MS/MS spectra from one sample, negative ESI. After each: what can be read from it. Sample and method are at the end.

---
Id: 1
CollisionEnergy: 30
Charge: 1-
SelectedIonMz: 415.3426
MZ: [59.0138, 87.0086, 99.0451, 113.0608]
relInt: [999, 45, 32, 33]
label: ["C2H3O2-", "C3H3O3-", null, null]
The ion is C24H47O5-. Confidence 0.90. Eluted at 7.1 min.

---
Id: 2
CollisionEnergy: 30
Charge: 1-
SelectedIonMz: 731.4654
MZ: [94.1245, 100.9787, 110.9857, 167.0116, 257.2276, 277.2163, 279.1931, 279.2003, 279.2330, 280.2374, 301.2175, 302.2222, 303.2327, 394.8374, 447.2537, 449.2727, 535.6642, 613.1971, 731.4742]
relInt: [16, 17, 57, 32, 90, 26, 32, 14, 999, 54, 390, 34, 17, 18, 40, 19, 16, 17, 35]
label: [null, null, "CH4O4P-", null, "C19H29-", null, null, null, "C18H31O2-", null, "C20H29O2-", null, null, null, null, null, null, null, "C42H68O8P- precursor"]
Likely formula C42H69O8P ([M-H]-, ion C42H68O8P-). Confidence 0.99. Eluted at 7.2 min.
Chance of each structure for C42H69O8P [M-H]-: CCC=CCC=CCC=CCC=CCC=CCCCC(=O)OC(COC(=O)CCCCCCCC=CCC=CCCCCC)COP(=O)(O)OC (0.46) | CCC=CCC=CCC=CCC=CCC=CCCCC(=O)OCC(COP(=O)(O)OC)OC(=O)CCCCCCCC=CCC=CCCCCC (in silico) (0.06) | none of these (0.48)

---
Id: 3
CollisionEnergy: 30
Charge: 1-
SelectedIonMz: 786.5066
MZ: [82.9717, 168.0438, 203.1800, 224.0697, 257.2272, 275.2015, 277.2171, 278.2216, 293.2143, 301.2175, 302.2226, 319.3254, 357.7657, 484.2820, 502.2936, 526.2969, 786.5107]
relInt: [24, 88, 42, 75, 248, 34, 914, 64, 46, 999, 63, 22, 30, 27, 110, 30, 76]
label: [null, "C4H11NO4P-", "C15H23-", "C7H15NO5P-", "C19H29-", null, "C18H29O2-", null, null, "C20H29O2-", null, null, null, null, "C25H45NO7P-", null, "C45H73NO8P- precursor"]
Likely formula C45H74NO8P ([M-H]-, ion C45H73NO8P-). Confidence 0.99. Eluted at 7.2 min.
Chance of each structure for C45H74NO8P [M-H]-: CCC=CCC=CCC=CCC=CCC=CCCCC(=O)OC(COC(=O)CCCCC=CCC=CCC=CCCCCC)COP(=O)(O)OCCN(C)C (0.18) | CCC=CCC=CCC=CCC=CCC=CCCCC(=O)OCC(COP(=O)(O)OCCN(C)C)OC(=O)CCCCCCCC=CCC=CCC=CCC (0.17) | none of these (0.65)

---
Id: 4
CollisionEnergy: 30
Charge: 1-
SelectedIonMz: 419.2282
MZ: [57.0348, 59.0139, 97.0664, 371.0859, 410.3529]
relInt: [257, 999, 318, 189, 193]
label: ["C3H5O-", "C2H3O2-", "C6H9O-", null, null]
The ion is C20H35O9-. Confidence 0.97. Eluted at 7.2 min.

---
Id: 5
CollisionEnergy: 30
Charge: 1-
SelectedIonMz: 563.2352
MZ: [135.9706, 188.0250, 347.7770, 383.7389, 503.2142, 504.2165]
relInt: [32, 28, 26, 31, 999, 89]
label: [null, null, null, null, "C23H26F3N8O2- loss of C2H4O2", null]
Level 4: C25H30F3N8O4-. Eluted at 7.2 min.

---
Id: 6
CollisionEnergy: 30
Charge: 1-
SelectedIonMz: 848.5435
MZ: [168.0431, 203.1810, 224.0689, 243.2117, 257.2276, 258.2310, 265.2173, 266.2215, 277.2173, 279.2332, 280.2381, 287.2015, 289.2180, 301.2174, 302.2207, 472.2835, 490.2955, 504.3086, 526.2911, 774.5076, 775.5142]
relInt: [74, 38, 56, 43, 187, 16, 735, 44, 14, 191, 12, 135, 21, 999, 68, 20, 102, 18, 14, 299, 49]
label: ["C4H11NO4P-", null, "C7H15NO5P-", "C18H27-", "C19H29-", null, "C17H29O2-", null, null, "C18H31O2-", null, "C19H27O2-", null, "C20H29O2-", null, null, null, null, null, "C44H73NO8P- loss of C3H6O2", null]
Fragments are those of a phosphatidylcholine. Mass fits PC 17:2_20:5, C45H76NO8P, as [M+CH3COO]-. Eluted at 7.2 min.

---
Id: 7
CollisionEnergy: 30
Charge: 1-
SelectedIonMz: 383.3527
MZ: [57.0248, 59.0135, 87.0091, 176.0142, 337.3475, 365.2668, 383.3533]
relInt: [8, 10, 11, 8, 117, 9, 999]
label: [null, "C2H3O2-", "C3H3O3-", null, "C23H45O- loss of CH2O2", null, "C24H47O3- precursor"]
The ion is C24H47O3-. Confidence 1.00. Eluted at 7.2 min.

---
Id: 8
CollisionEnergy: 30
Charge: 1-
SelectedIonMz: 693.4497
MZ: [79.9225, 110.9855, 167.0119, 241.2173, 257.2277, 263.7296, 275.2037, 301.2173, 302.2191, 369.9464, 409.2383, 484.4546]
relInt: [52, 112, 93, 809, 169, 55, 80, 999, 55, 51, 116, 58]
label: [null, null, "C4H8O5P-", "C15H29O2-", "C19H29-", null, null, "C20H29O2-", null, null, null, null]
C39H67O8P, [M-H]-: *OCC(COP(=O)(O)OC)O* with * = 2 chains, 35:5 in total or an isomer (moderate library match). Eluted at 7.2 min.

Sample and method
Organism: Caenorhabditis elegans
Instrument: Thermo Orbitrap ID-X Tribrid
Study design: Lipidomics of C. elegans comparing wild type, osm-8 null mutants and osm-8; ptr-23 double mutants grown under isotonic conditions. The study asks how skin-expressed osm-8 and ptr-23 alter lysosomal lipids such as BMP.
Sample metadata: material: whole worms (day 1 adults); medium: NGM plates with OP50, 51 mM NaCl; time: day 1 adult; genotype: wild type; method: negative mode lipidomics, C18
Study: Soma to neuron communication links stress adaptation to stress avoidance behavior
